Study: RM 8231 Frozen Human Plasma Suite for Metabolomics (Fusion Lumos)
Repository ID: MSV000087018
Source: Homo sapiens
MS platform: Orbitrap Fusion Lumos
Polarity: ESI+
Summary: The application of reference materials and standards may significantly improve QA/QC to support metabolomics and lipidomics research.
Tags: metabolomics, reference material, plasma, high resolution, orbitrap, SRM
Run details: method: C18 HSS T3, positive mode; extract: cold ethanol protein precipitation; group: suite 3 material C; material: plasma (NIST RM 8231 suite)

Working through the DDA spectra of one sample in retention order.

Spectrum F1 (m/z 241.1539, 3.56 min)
58.0646/20 = C3H8N+
69.0693/1 = C5H9+
70.0644/3 = C4H8N+
72.0802/1
84.0801/10 = C5H10N+
98.0956/1 = C6H12N+
128.1061/6 = C7H14NO+
144.1010/2 = C7H14NO2+ loss of C5H7NO
168.1009/1 = C9H14NO2+ loss of C3H7NO
196.0959/9 = C10H14NO3+ loss of C2H7N
211.0257/1
227.0213/3
229.0005/3
241.1538/100 = C12H21N2O3+ precursor
Annotation: Composition C12H21N2O3+; not identified further.
Candidates, with the chance of each: N,N-dimethyl-prolyl-proline, C[N+]1(C)CCCC1C(=O)N1CCCC1C(=O)O as [M]+ 0.30 | CN(C)CCC=CC(=O)N1CCCC1C(=O)O as [M+H]+ (in silico) 0.03 | other 0.67

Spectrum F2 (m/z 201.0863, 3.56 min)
56.0491/6 = C3H6N+
56.9644/7
81.0694/3
84.0438/100 = C4H6NO+
84.9589/3
90.0543/32 = C3H8NO2+
111.0546/10 = C5H7N2O+ loss of C3H6O3
127.0494/3
131.0847/3
155.0443/12 = C6H7N2O3+ loss of C2H6O
155.0809/5 = C7H11N2O2+ loss of CH2O2
159.1163/2
173.0111/2
182.9013/2
Annotation: Composition C8H13N2O4+; not identified further. Likely class: Carboxylic acids and derivatives.
Candidates, with the chance of each: r-glutamyl alanine, CC(NC(=O)C(N)CCC(=O)O)C(=O)O as [M+H-H2O]+ 0.24 | 2-[[(2S)-5-oxopyrrolidine-2-carbonyl]amino]propanoic acid, CC(NC(=O)C1CCC(=O)N1)C(=O)O as [M+H]+ 0.03 | other 0.73

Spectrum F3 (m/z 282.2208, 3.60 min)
55.0539/2 = C4H7+
57.0693/3 = C4H9+
73.0462/4
84.9590/6
98.9748/3
134.0955/31 = C9H12N+
159.0677/3
210.1256/2 = C15H16N+ loss of C5H12
211.1342/6 = C15H17N+•
240.0317/3
266.9969/4
267.9989/8
268.9774/13
282.2207/100 = C20H28N+ precursor
Annotation: Composition C20H28N+; not identified further.
Candidates for C20H27N [M+H]+, with the chance of each: N-phenyl-4-(2,4,4-trimethylpentan-2-yl)aniline, CC(C)(C)CC(C)(C)c1ccc(Nc2ccccc2)cc1 0.14 | DBDPA, CC(C)(C)c1ccc(Nc2ccc(C(C)(C)C)cc2)cc1 0.04 | other 0.82

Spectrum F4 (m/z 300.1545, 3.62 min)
57.0696/3
72.0803/2
73.0463/2
84.0800/4
95.0597/44 = C5H7N2+
110.0706/6 = C5H8N3+
112.0863/18 = C5H10N3+
150.1020/16 = C8H12N3+
168.1126/100 = C8H14N3O+
266.0204/2
267.9995/7
282.0524/5
284.0302/14
300.1571/2
Annotation: C13H22N3O5+; most likely C13H21N3O5 as [M+H]+. No structure assigned.
Candidates for C13H21N3O5 [M+H]+, with the chance of each: CCC(=O)NCCc1cn(C2OC(CO)C(O)C2O)cn1 0.35 | other 0.65

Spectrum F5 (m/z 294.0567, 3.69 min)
111.0004/7 = C4H3N2S+
121.0309/100 = C4H9O2S+
138.0574/5 = C4H12NO2S+
148.0414/4
250.0659/3
277.0301/11 = C9H13N2O4S2+ loss of NH3
294.0562/21 = C9H16N3O4S2+ precursor
Annotation: Ion formula probably C9H16N3O4S2+.

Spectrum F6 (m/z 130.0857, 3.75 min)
55.0539/12 = C4H7+ loss of C2H5NO2
56.0491/18 = C3H6N+ loss of C3H6O2
67.0537/5
70.0647/5 = C4H8N+ loss of C2H4O2
71.0485/2 = C4H7O+ loss of C2H5NO
72.0802/4
82.0645/3
84.0438/43 = C4H6NO+ loss of C2H6O
84.0801/100 = C5H10N+ loss of CH2O2
102.0907/3
103.0535/3
111.9844/4
112.0750/2 = C6H10NO+ loss of H2O
130.0855/11 = C6H12NO2+ precursor
Annotation: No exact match. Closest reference: 5-propyloxolan-2-one, CCCC1CCC(=O)O1 ([M+H]+ 129.0910), shifted by +0.9952 (+N -CH). 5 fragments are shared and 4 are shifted. That gives C6H11NO2 ([M+H]+). Treat the relationship as a lead only.

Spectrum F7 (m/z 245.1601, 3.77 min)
70.0646/88 = C4H8N+
71.0599/65 = C3H7N2+
81.0694/25 = C6H9+
91.0537/29 = C7H7+
95.0848/27 = C7H11+
105.0692/31 = C8H9+
114.0908/26 = C6H12NO+
115.0858/60 = C5H11N2O+
116.0699/53 = C5H10NO2+
133.1001/25
157.0965/34 = C7H13N2O2+ loss of C3H8N2O
158.0804/100 = C7H12NO3+ loss of C3H9N3
175.1072/29 = C7H15N2O3+ loss of C3H6N2
245.1596/63 = C10H21N4O3+ precursor
Annotation: C10H21N4O3+; most likely C10H20N4O3 as [M+H]+. No structure assigned.
Candidates for C10H20N4O3 [M+H]+, with the chance of each: CN=C(NC)NCCCC(NC(C)=O)C(=O)O (in silico) 0.21 | other 0.79

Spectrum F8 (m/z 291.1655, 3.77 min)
60.0440/17 = C2H6NO+
69.0442/19 = C3H5N2+
84.0802/100 = C5H10N+
99.0546/21 = C4H7N2O+
101.1067/6 = C5H13N2+
117.0652/19 = C4H9N2O2+
129.1015/52 = C6H13N2O+
130.0855/58 = C6H12NO2+
145.0601/10 = C5H9N2O3+
147.1121/42 = C6H15N2O2+
199.1064/5 = C9H15N2O3+ loss of C2H8N2O2
216.1333/6 = C9H18N3O3+ loss of C2H5NO2
234.1440/17 = C9H20N3O4+ loss of C2H3NO
291.1652/20 = C11H23N4O5+ precursor
Annotation: Composition C11H23N4O5+; not identified further.

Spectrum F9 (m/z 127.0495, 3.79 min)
53.0382/73 = C4H5+ loss of CH2N2O2
54.0335/8 = C3H4N+ loss of C2H3NO2
55.0175/100 = C3H3O+ loss of C2H4N2O
55.0539/12 = C4H7+ loss of CN2O2
56.0491/8 = C3H6N+ loss of C2HNO2
57.0331/15 = C3H5O+ loss of C2H2N2O
69.0330/8 = C4H5O+ loss of CH2N2O
71.0486/34 = C4H7O+ loss of CN2O
81.0329/45
84.0438/10 = C4H6NO+ loss of HNCO
99.0433/18
109.0277/29
110.0230/19 = C5H4NO2+ loss of NH3
127.0495/30 = C5H7N2O2+ precursor
Annotation: Composition C5H7N2O2+; not identified further.

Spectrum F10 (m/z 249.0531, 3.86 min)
58.9946/15 = C2H3S+
67.0537/16 = C5H7+
81.0692/17 = C6H9+
84.9591/26
88.0386/12 = C3H6NO2+
95.0848/15 = C7H11+
98.9746/18 = H3O4S+
100.0208/90 = C4H6NS+
116.0156/52 = C4H6NOS+
144.0107/18 = C5H6NO2S+
146.0262/41 = C5H8NO2S+
147.0131/14
162.0211/30 = C5H8NO3S+ loss of C3H5NO2
203.0475/100 = C7H11N2O3S+ loss of CH2O2
Annotation: C8H13N2O5S+; most likely C8H12N2O5S as [M+H]+. No structure assigned.
Candidates for C8H12N2O5S [M+H]+, with the chance of each: CC1(C(=O)O)NC(C(=O)NCC(=O)O)CS1 (in silico) 0.17 | O=C(O)CNC(=O)C1CSCC(C(=O)O)N1 (in silico) 0.03 | other 0.80

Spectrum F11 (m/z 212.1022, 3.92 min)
69.0693/10 = C5H9+
70.0646/12 = C4H8N+
81.0326/9 = C5H5O+
97.0276/28 = C5H5O2+
98.0592/12 = C5H8NO+
112.0387/10 = C5H6NO2+
120.0800/22 = C8H10N+ loss of CH4N2O3
125.0701/100 = C6H9N2O+ loss of C3H5NO2
138.0542/10 = C7H8NO2+ loss of C2H6N2O
153.0650/14 = C7H9N2O2+ loss of C2H5NO
156.0647/12 = C7H10NO3+ loss of C2H4N2
170.0954/11
195.0754/68 = C9H11N2O3+ loss of NH3
212.1034/9 = C9H14N3O3+ precursor
Annotation: C9H14N3O3+; most likely C9H13N3O3 as [M+H]+. No structure assigned.
Candidates for C9H13N3O3 [M+H]+, with the chance of each: NC(=O)CC1NC(=O)C2CCCN2C1=O (in silico) 0.08 | Cn1cc(CCC(N)=O)c(=O)n(C)c1=O 0.07 | other 0.85

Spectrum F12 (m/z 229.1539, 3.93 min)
56.9643/7
58.0647/9 = C3H8N+
59.0726/3
60.0802/10 = C3H10N+
67.0539/3 = C5H7+
70.0645/47 = C4H8N+
84.9591/4
114.0541/6 = C5H8NO2+
114.0907/3 = C6H12NO+
124.0749/5 = C7H10NO+
142.0854/46 = C7H12NO2+ loss of C4H9NO
155.0012/3
173.0113/3
229.1539/100 = C11H21N2O3+ precursor
Annotation: Composition C11H21N2O3+; not identified further. Likely class: Carboxylic acids and derivatives.
Candidates for C11H20N2O3 [M]+, with the chance of each: Tmap, CC(C(=O)N1CCCC1C(=O)[O-])[N+](C)(C)C 0.30 | other 0.70

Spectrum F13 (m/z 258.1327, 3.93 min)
69.0694/17 = C5H9+
81.0329/31 = C5H5O+
86.0958/38 = C5H12N+
97.0277/98 = C5H5O2+
110.0704/17
112.0385/100 = C5H6NO2+
138.0542/21 = C7H8NO2+
143.0569/51
156.0647/16 = C7H10NO3+
164.1061/23 = C10H14NO+ loss of C2H6O4
168.1005/18 = C9H14NO2+ loss of C3H6O3
210.1117/21 = C11H16NO3+ loss of CH4O2
212.1271/92 = C11H18NO3+ loss of CH2O2
258.1328/58 = C12H20NO5+ precursor
Annotation: Composition C12H20NO5+; not identified further.

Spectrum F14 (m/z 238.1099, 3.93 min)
70.0645/8 = C4H8N+
71.0724/5
73.0466/6
81.0692/4
84.0800/8 = C5H10N+
84.9590/8
91.0571/6 = C4H11S+
98.0956/16 = C6H12N+
99.1035/5
135.0545/12
166.9439/4
192.1045/100 = C8H18NO2S+ loss of CH2O2
224.0635/24
238.1069/7 = C9H20NO4S+ precursor
Annotation: C9H20NO4S+; most likely C9H19NO4S as [M+H]+. No structure assigned. Likely class: Carboxylic acids and derivatives.
Candidates for C9H19NO4S [M+H]+, with the chance of each: 2-(2-ethylsulfonylethylamino)-3-methylbutanoic acid, CCS(=O)(=O)CCNC(C(=O)O)C(C)C 0.18 | other 0.82

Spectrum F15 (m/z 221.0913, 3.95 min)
56.9646/5
81.0695/4 = C6H9+
94.0647/5 = C6H8N+
130.0646/75 = C9H8N+ loss of C2H5NO3
132.0439/50 = C8H6NO+ loss of C3H7NO2
148.0753/4 = C9H10NO+ loss of C2H3NO2
157.0755/44 = C10H9N2+ loss of CH2O2 + H2O
158.0595/100 = C10H8NO+ loss of CH5NO2
168.0500/5
175.0860/77 = C10H11N2O+ loss of CH2O2
193.0454/4
203.0810/8 = C11H11N2O2+ loss of H2O
211.0559/6
221.0914/5 = C11H13N2O3+ precursor
Annotation: C11H13N2O3+; most likely C11H12N2O3 as [M+H]+. No structure assigned.
Candidates for C11H12N2O3 [M+H]+, with the chance of each: Oxindolylalanine, NC(CC1C(=O)Nc2ccccc21)C(=O)O 0.48 | O=C(O)C1CC2c3ccccc3NOC2N1 0.04 | 2-(3-amino-2-oxo-3,4-dihydro-1H-quinolin-4-yl)acetic acid, NC1C(=O)Nc2ccccc2C1CC(=O)O 0.04 | O=C(O)C1CC2(O)c3ccccc3NC2N1 0.03 | other 0.41

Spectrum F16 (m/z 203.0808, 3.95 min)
56.9646/2
130.0647/67 = C9H8N+ loss of C2H3NO2
157.0756/100 = C10H9N2+ loss of CH2O2
185.0703/6 = C11H9N2O+ loss of H2O
203.0812/32 = C11H11N2O2+ precursor
Annotation: Composition C11H11N2O2+; not identified further.

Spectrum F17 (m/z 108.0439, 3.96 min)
51.0226/2
53.0382/65 = C4H5+ loss of C2HNO
55.0175/4 = C3H3O+ loss of C3H3N
57.9344/13
62.9991/7
65.0381/2
67.0173/11 = C4H3O+ loss of C2H3N
80.0489/66 = C5H6N+ loss of CO
81.0441/3
91.0535/3
92.0570/2
93.0566/6
96.0437/7
108.0436/100 = C6H6NO+ precursor
Annotation: Composition C6H6NO+; not identified further.

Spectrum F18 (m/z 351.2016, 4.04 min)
84.0802/50 = C5H10N+
120.0801/100 = C8H10N+
121.0311/96
129.1016/29 = C6H13N2O+
130.0855/47 = C6H12NO2+
138.0579/6
143.0267/5
147.1122/48 = C6H15N2O2+
168.0217/8
177.1017/63 = C10H13N2O+
294.1801/7 = C15H24N3O3+ loss of C2H3NO
306.0577/15
334.0530/6
351.2029/13 = C17H27N4O4+ precursor
Annotation: C17H27N4O4+; most likely C17H26N4O4 as [M+H]+. No structure assigned.
Candidates for C17H26N4O4 [M+H]+, with the chance of each: glycylphenylalanyllysine, NCCCCC(NC(=O)C(Cc1ccccc1)NC(=O)CN)C(=O)O 0.55 | other 0.45

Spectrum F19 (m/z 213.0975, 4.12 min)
55.0540/8 = C4H7+
56.9643/10
70.0645/44 = C4H8N+
84.9589/7
86.0956/11 = C5H12N+
95.0598/7 = C5H7N2+
110.0705/100 = C5H8N3+
122.0703/21 = C6H8N3+ loss of C2H5NO3
150.0657/9 = C7H8N3O+ loss of CH5NO2
156.0758/47 = C6H10N3O2+ loss of C2H3NO
166.9452/7
167.0915/9 = C7H11N4O+ loss of CH2O2
185.0284/12
213.1010/15
Annotation: Composition C8H13N4O3+; not identified further. Likely class: Carboxylic acids and derivatives.

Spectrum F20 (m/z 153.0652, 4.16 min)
56.9644/5
58.0283/5 = C2H4NO+ loss of C5H5NO
67.0537/3
70.0646/100 = C4H8N+ loss of C3HNO2
81.0693/2
82.0645/34 = C5H8N+ loss of C2HNO2
85.0391/6 = C3H5N2O+ loss of C4H4O
99.0910/11
127.0859/26
Annotation: Composition C7H9N2O2+; not identified further.

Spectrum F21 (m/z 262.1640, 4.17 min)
55.0542/14 = C4H7+
57.0698/13 = C4H9+
67.0540/35 = C5H7+
69.0697/13 = C5H9+
81.0697/47 = C6H9+
84.9595/14
85.0282/100 = C4H5O2+
86.0316/42
93.0696/15 = C7H9+
95.0854/38 = C7H11+
107.0854/11 = C8H11+
109.1010/26 = C8H13+
119.0852/11 = C9H11+
121.1010/11 = C9H13+
Annotation: acylcarnitine; CAR 5:0;O; C12H23NO5; [M+H]+.

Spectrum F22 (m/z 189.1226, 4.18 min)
56.9644/33
67.0538/4 = C5H7+
69.0693/21 = C5H9+
84.9590/23
86.0957/100 = C5H12N+
91.0535/8 = C7H7+ loss of CH10N2O3
95.0850/5 = C7H11+ loss of CH6N2O3
105.0691/10
107.0851/4
119.0294/5
119.0847/8
133.1004/6
161.0280/4
189.1264/5
Annotation: C8H17N2O3+; most likely C8H16N2O3 as [M+H]+. No structure assigned.

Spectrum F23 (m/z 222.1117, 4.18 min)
56.9645/9
58.0646/25 = C3H8N+
60.0803/14 = C3H10N+
79.0535/37 = C6H7+
84.9589/7
91.0535/21 = C7H7+
93.0691/100 = C7H9+
95.0486/11 = C6H7O+
103.0537/7 = C8H7+
119.0482/10 = C8H7O+
121.0640/39 = C8H9O+
165.0537/58 = C9H9O3+ loss of C3H7N
179.0550/7
210.0112/29
Annotation: Composition C12H16NO3+; not identified further.
Candidates for C12H15NO3 [M+H]+, with the chance of each: hydrocotarnine, COc1c2c(cc3c1OCO3)CCN(C)C2 0.11 | other 0.89

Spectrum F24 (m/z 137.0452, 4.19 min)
55.0287/5 = C2H3N2+ loss of C3H2N2O
56.9418/5
68.9816/3
72.9366/8
81.0693/3
82.0394/5 = C3H4N3+ loss of C2HNO
86.9920/5
90.9470/5
94.0394/10 = C4H4N3+ loss of HNCO
104.9627/4
105.0026/7
110.0342/24 = C4H4N3O+ loss of HCN
119.0345/16 = C5H3N4+ loss of H2O
137.0450/100 = C5H5N4O+ precursor
Annotation: C5H5N4O+; most likely C5H4N4O as [M+H]+. No structure assigned.
Candidates for C5H4N4O [M+H]+, with the chance of each: Hypoxanthine, Oc1ncnc2nc[nH]c12 0.26 | Allopurinol, Oc1ncnc2n[nH]cc12 0.11 | 9-hydroxypurine, On1cnc2cncnc21 0.05 | other 0.58

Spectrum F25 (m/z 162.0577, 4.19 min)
55.0175/12 = C3H3O+
58.0647/100 = C3H8N+
58.9946/79 = C2H3S+
65.0381/4 = C5H5+ loss of CH7NO2S
70.0645/4 = C4H8N+ loss of C2H4O2S
73.0101/50 = C3H5S+ loss of C3H7NO2
76.0210/8 = C2H6NS+ loss of C4H6O2
86.9893/26 = C3H3OS+ loss of C3H9NO
99.0256/25 = C5H7S+ loss of CH5NO2
104.9998/11 = C3H5O2S+ loss of C3H7N
116.0520/13 = C5H10NS+ loss of CH2O2
127.0176/9
145.0310/20 = C6H9O2S+ loss of NH3
162.0550/5
Annotation: C6H12NO2S+; most likely C6H11NO2S as [M+H]+. No structure assigned. Likely class: Carboxylic acids and derivatives.
Candidates for C6H11NO2S [M+H]+, with the chance of each: CC1(C)NC(C(=O)O)CS1 0.29 | 2-ethyl-1,3-thiazolidine-4-carboxylic acid, CCC1NC(C(=O)O)CS1 0.24 | 6-methylthiomorpholine-3-carboxylic acid, CC1CNC(C(=O)O)CS1 0.04 | other 0.43

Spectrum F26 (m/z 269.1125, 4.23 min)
60.0443/100 = C2H6NO+
87.0550/4 = C3H7N2O+
91.0541/3
119.0488/10 = C8H7O+
123.0437/17 = C7H7O2+
136.0753/81 = C8H10NO+ tyrosine immonium
147.0437/10 = C9H7O2+
160.0754/4 = C10H10NO+
165.0542/55 = C9H9O3+ (piece *C(Cc1ccc(O)cc1)C(=O)O)
178.0858/5 = C10H12NO2+ loss of C2H5NO3
182.0808/50 = C9H12NO3+ (piece *NC(Cc1ccc(O)cc1)C(=O)O)
223.1072/14 = C11H15N2O3+ loss of CH2O2
Annotation: Neutral formula C12H16N2O5 ([M+H]+); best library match Ser-Tyr, SMILES C(Cc1ccc(O)cc1)(NC(=O)C(N)CO)C(=O)O.

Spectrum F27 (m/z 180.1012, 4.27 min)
79.0536/8 = C6H7+
80.0488/11 = C5H6N+
93.0566/14 = C6H7N+•
94.0646/3 = C6H8N+ loss of C4H6O2
106.0645/12 = C7H8N+ loss of C3H6O2
108.0436/25 = C6H6NO+ loss of C4H8O
108.0800/67 = C7H10N+ loss of C3H4O2
110.0595/4 = C6H8NO+ loss of C4H6O
134.0593/11 = C8H8NO+ loss of C2H6O
134.0956/14 = C9H12N+ loss of CH2O2
135.1032/3
152.0699/13 = C8H10NO2+ loss of C2H4
162.0905/7 = C10H12NO+ loss of H2O
180.1012/100 = C10H14NO2+ precursor
Annotation: C10H14NO2+; most likely C10H13NO2 as [M+H]+. No structure assigned.

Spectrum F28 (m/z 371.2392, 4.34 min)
70.0648/100 = C4H8N+
73.0465/10
91.0570/14
112.0864/35 = C5H10N3+
157.1078/22 = C6H13N4O+
195.1121/10 = C10H15N2O2+
215.1383/44 = C10H19N2O3+
237.1338/8 = C11H17N4O2+
254.1602/20 = C11H20N5O2+
255.1443/9 = C11H19N4O3+
272.1707/15 = C11H22N5O3+ loss of C5H9NO
285.0086/9
354.2122/16 = C16H28N5O4+ loss of NH3
371.2386/66 = C16H31N6O4+ precursor
Annotation: C16H31N6O4+; most likely C16H30N6O4 as [M+H]+. No structure assigned.
Candidates for C16H30N6O4 [M+H]+, with the chance of each: Arg-Pro-Val, CC(C)C(NC(=O)C1CCCN1C(=O)C(N)CCCN=C(N)N)C(=O)O 0.47 | other 0.53

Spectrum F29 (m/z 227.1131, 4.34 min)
55.0177/58 = C3H3O+
60.0554/33
68.0492/15 = C4H6N+
70.0649/100 = C4H8N+
85.0631/18
96.0440/38 = C5H6NO+
106.0647/25 = C7H8N+
112.0865/20 = C5H10N3+
114.0545/26 = C5H8NO2+
138.0658/29 = C6H8N3O+ loss of C3H7NO2
150.0545/46 = C8H8NO2+ loss of CH7N3O
168.0650/13 = C8H10NO3+ loss of CH5N3
209.1027/26 = C9H13N4O2+ loss of H2O
227.1131/19 = C9H15N4O3+ precursor
Annotation: Composition C9H15N4O3+; not identified further. Possibly formed in the source.

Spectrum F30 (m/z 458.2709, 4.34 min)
60.0441/17 = C2H6NO+
70.0648/67 = C4H8N+
71.0681/15
115.0861/12 = C5H11N2O+
185.0913/13 = C8H13N2O3+
209.1026/15 = C9H13N4O2+
210.1055/13
215.1382/68 = C10H19N2O3+
216.1416/60
227.1131/100 = C9H15N4O3+
228.1160/85
244.1397/41 = C9H18N5O3+
245.1423/36
360.2053/30
Annotation: C19H36N7O6+; most likely C19H35N7O6 as [M+H]+. No structure assigned.
Candidates for C19H35N7O6 [M+H]+, with the chance of each: CC(C)C(NC(=O)C1CCCN1C(=O)C(CCCNC(=N)N)NC(=O)C(N)CO)C(=O)O (in silico) 0.21 | other 0.79

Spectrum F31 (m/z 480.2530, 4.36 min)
224.0994/30 = C8H15N3NaO3+
236.1105/6
237.1200/4 = C10H18N2NaO3+
266.1213/45 = C9H17N5NaO3+
267.1047/5 = C9H16N4NaO4+
284.1315/6 = C9H19N5NaO4+
339.1562/3
364.1577/8 = C14H23N5NaO5+
381.1842/14
408.2079/16
438.2253/11
450.2366/6
463.2249/10 = C19H32N6NaO6+ loss of NH3
480.2517/100 = C19H35N7NaO6+ precursor
Annotation: C19H35N7NaO6+; most likely C19H35N7O6 as [M+Na]+. No structure assigned.
Candidates for C19H35N7O6 [M+Na]+, with the chance of each: CC(C)C(NC(=O)C1CCCN1C(=O)C(CCCNC(=N)N)NC(=O)C(N)CO)C(=O)O (in silico) 0.18 | other 0.82

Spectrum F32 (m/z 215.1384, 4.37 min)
56.9645/2
70.0646/100 = C4H8N+
71.0679/41
84.0801/14 = C5H10N+
84.9590/4
110.0229/9 = C5H4NO2+
112.0861/7
120.0800/7 = C8H10N+ loss of C2H9NO3
126.0906/8 = C7H12NO+ loss of C3H7NO2
130.0855/3
198.1116/9 = C10H16NO3+ loss of NH3
Annotation: Composition C10H19N2O3+; not identified further. Possibly formed in the source. May be an in-source fragment of F28.

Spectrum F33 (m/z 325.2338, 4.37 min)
60.0553/7
70.0646/100 = C4H8N+
98.0595/6 = C5H8NO+
100.0749/7 = C5H10NO+
112.0861/39 = C5H10N3+
154.0852/8 = C8H12NO2+
157.1075/26 = C6H13N4O+
169.1327/57 = C9H17N2O+
209.1387/8 = C10H17N4O+
237.1343/7
266.1847/9 = C14H24N3O2+ loss of CH5N3
307.2238/8
308.2070/13 = C15H26N5O2+ loss of NH3
325.2337/49 = C15H29N6O2+ precursor
Annotation: C15H29N6O2+; most likely C15H28N6O2 as [M+H]+. No structure assigned. Likely class: Carboxylic acids and derivatives.
Candidates for C15H28N6O2 [M+H]+, with the chance of each: NC(N)=NCCCC(N)C(=O)N1CCCC1C(=O)N1CCCC1 (in silico) 0.14 | other 0.86
